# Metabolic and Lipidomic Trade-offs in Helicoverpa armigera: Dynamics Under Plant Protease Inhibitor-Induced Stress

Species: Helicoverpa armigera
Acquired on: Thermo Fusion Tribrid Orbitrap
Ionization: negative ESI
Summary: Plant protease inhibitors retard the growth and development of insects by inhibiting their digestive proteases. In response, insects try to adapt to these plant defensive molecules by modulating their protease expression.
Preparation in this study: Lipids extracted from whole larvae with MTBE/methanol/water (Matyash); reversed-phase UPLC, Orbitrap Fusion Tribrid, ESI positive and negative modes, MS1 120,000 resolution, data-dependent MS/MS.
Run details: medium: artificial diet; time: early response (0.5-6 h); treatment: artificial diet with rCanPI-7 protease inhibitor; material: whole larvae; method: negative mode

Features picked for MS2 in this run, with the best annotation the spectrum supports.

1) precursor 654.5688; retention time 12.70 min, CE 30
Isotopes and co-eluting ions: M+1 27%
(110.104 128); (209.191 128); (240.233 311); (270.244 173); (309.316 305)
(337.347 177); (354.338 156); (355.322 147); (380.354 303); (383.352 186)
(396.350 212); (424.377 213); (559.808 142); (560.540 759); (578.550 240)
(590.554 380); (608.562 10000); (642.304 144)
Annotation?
Ion formula C39H76NO6-; adduct and structure open.
Peak formulas, by exact mass: 560.540 C37H70NO2- loss of C2H6O4; 608.562 C38H74NO4- loss of CH2O2

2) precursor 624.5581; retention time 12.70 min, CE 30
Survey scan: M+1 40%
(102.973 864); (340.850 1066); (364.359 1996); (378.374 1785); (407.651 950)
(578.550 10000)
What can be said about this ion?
Ion formula C38H74NO5-; adduct and structure open. Likely class: Sphingolipids.
Peak formulas, by exact mass: 364.359 C24H46NO-; 378.374 C25H48NO-; 578.550 C37H72NO3- loss of CH2O2

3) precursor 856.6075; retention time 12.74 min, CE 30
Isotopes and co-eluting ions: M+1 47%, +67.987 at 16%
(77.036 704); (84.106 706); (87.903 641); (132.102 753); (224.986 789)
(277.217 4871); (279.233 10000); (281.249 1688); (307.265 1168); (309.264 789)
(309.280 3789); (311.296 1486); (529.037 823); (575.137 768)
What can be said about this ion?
Lipid PC 38:3 (C46H86NO8P, [M+HCOO]-); chains and positions are not fixed.
Peak formulas, by exact mass: 277.217 C18H29O2-; 279.233 C18H31O2-; 281.249 C18H33O2-; 307.265 C20H35O2-; 309.280 C20H37O2-; 311.296 C20H39O2-

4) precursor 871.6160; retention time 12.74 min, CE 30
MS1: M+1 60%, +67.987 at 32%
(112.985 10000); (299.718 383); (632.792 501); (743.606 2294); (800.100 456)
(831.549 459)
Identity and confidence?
Ion formula C45H89N2NaO10P-; adduct and structure open. This ion alone may not settle the call.
Peak formulas, by exact mass: 112.985 C2H2NaO4-

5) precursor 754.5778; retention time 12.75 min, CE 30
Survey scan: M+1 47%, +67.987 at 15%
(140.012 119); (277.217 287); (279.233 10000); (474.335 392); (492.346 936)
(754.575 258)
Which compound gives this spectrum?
Lipid PE O-38:3 (C43H82NO7P, [M-H]-); chains and positions are not fixed.
Peak formulas, by exact mass: 279.233 C18H31O2-; 492.346 C25H51NO6P-; 754.575 precursor

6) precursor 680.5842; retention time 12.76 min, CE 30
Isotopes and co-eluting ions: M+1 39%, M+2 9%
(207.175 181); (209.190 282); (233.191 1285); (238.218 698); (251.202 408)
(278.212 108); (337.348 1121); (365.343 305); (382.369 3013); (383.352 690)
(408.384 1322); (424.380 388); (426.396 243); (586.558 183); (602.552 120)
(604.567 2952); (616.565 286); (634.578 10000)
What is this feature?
Ion formula C41H78NO6-; adduct and structure open.
Peak formulas, by exact mass: 233.191 C16H25O-; 238.218 C15H28NO-; 251.202 C16H27O2-; 337.348 C23H45O-; 382.369 C24H48NO2-; 383.352 C24H47O3-; 408.384 C26H50NO2-; 604.567 C39H74NO3- loss of C2H4O3; 634.578 C40H76NO4- loss of CH2O2

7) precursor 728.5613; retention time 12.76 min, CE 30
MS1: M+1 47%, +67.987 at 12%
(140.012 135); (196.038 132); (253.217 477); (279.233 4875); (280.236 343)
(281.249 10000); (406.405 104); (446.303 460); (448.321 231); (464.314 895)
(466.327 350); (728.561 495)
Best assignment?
Ion C41H79NO7P-, likely [M-H]- of C41H80NO7P; structure open. Likely class: Glycerophospholipids.
Peak formulas, by exact mass: 253.217 C16H29O2-; 279.233 C18H31O2-; 281.249 C18H33O2-; 446.303 C23H45NO5P-; 464.314 C23H47NO6P-; 728.561 precursor

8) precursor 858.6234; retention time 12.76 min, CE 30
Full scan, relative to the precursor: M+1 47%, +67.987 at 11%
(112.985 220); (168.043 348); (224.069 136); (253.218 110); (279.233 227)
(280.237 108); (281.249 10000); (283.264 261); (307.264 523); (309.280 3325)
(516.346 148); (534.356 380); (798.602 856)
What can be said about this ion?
PC 18:1_20:1, C46H88NO8P, [M+HCOO]-; phosphatidylcholine by its class-specific fragments.
Peak formulas, by exact mass: 281.249 C18H33O2-; 307.264 C20H35O2-; 309.280 C20H37O2-; 798.602 C45H85NO8P- loss of C2H4O2

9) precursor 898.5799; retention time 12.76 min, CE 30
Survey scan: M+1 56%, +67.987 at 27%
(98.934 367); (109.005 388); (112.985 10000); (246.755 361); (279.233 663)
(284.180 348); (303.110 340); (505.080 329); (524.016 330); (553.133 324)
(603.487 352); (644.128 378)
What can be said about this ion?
Ion formula C46H86NNaO12P-; adduct and structure open. This ion alone may not settle the call.
Peak formulas, by exact mass: 112.985 C2H2NaO4-; 279.233 C18H31O2-

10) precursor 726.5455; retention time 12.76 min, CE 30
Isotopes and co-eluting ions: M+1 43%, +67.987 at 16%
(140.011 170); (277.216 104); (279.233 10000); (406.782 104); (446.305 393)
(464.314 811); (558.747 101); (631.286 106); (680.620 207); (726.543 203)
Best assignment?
Ion C41H77NO7P-, likely [M-H]- of C41H78NO7P; structure open. Likely class: Glycerophospholipids.
Peak formulas, by exact mass: 279.233 C18H31O2-; 464.314 C23H47NO6P-; 726.543 precursor

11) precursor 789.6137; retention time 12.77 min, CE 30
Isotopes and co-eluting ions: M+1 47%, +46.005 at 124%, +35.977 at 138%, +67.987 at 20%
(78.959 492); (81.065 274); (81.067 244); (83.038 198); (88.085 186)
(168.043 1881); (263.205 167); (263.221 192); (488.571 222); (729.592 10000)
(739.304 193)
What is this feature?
SM 37:1;O2, C42H85N2O6P, [M+HCOO]-; sphingomyelin by its class-specific fragments. Only the total of carbons and double bonds is known.
Peak formulas, by exact mass: 78.959 O3P-; 168.043 C4H11NO4P-; 729.592 C41H82N2O6P- loss of C2H4O2

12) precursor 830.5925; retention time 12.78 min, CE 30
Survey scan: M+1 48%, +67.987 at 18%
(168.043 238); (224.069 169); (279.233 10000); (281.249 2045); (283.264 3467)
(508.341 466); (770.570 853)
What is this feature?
Level 3: PC 36:2 | C44H84NO8P | [M+HCOO]-.
Peak formulas, by exact mass: 279.233 C18H31O2-; 281.249 C18H33O2-; 283.264 C18H35O2-; 508.341 C25H51NO7P-; 770.570 C43H81NO8P- loss of C2H4O2

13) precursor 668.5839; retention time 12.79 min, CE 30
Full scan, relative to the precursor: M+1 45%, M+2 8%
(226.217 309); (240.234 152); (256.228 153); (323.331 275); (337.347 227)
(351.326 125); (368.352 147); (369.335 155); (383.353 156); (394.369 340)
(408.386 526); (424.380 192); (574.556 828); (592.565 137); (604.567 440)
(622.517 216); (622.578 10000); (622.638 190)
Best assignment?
Ion formula C40H78NO6-; adduct and structure open.
Peak formulas, by exact mass: 408.386 C26H50NO2-; 574.556 C38H72NO2- loss of C2H6O4; 604.567 C39H74NO3- loss of CH2O2 + H2O; 622.578 C39H76NO4- loss of CH2O2

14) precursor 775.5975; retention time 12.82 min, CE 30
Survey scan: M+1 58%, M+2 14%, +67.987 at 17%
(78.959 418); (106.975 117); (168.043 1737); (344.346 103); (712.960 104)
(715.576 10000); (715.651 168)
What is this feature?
sphingomyelin; SM 36:1;O2; C41H83N2O6P; [M+HCOO]-.
Peak formulas, by exact mass: 78.959 O3P-; 168.043 C4H11NO4P-; 715.576 C40H80N2O6P- loss of C2H4O2

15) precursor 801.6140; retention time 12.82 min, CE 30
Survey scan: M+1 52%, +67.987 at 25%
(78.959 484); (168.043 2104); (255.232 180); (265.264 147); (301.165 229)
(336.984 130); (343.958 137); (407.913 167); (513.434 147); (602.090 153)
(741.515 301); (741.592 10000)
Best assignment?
SM 38:2;O2, C43H85N2O6P, [M+HCOO]-; sphingomyelin by its class-specific fragments. Sum composition; the individual chains are not resolved.
Peak formulas, by exact mass: 78.959 O3P-; 168.043 C4H11NO4P-; 741.592 C42H82N2O6P- loss of C2H4O2

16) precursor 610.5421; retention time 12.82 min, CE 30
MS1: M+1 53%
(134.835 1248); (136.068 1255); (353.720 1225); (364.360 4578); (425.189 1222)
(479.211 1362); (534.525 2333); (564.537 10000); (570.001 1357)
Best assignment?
Ion formula C37H72NO5-; adduct and structure open. Likely class: Sphingolipids.
Peak formulas, by exact mass: 364.360 C24H46NO-; 534.525 C35H68NO2- loss of C2H4O3; 564.537 C36H70NO3- loss of CH2O2

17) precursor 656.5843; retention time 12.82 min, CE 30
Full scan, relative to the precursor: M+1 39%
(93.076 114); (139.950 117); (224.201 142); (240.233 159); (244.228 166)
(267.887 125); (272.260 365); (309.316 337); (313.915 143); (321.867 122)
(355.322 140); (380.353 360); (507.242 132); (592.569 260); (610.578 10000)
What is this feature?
Ion formula C39H78NO6-; adduct and structure open. Likely class: Sphingolipids.
Peak formulas, by exact mass: 610.578 C38H76NO4- loss of CH2O2

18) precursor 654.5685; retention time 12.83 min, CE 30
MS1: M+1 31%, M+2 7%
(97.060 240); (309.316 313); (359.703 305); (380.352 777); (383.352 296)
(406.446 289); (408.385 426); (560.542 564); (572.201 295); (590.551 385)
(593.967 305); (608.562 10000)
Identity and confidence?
Ion formula C39H76NO6-; adduct and structure open.
Peak formulas, by exact mass: 380.352 C24H46NO2-; 408.385 C26H50NO2-; 560.542 C37H70NO2- loss of C2H6O4; 608.562 C38H74NO4- loss of CH2O2

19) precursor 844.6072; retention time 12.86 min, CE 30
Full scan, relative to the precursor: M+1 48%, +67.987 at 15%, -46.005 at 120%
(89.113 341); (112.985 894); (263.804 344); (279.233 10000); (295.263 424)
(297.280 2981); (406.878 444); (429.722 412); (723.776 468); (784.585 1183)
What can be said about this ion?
PC 18:2_19:0, C45H86NO8P, [M+HCOO]-; phosphatidylcholine by its class-specific fragments.
Peak formulas, by exact mass: 279.233 C18H31O2-; 295.263 C19H35O2-; 297.280 C19H37O2-; 784.585 C44H83NO8P- loss of C2H4O2

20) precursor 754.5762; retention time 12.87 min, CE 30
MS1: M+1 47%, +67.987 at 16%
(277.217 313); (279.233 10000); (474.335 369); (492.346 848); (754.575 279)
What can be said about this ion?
Lipid PE O-38:3 (C43H82NO7P, [M-H]-); chains and positions are not fixed.
Peak formulas, by exact mass: 279.233 C18H31O2-; 492.346 C25H51NO6P-; 754.575 precursor
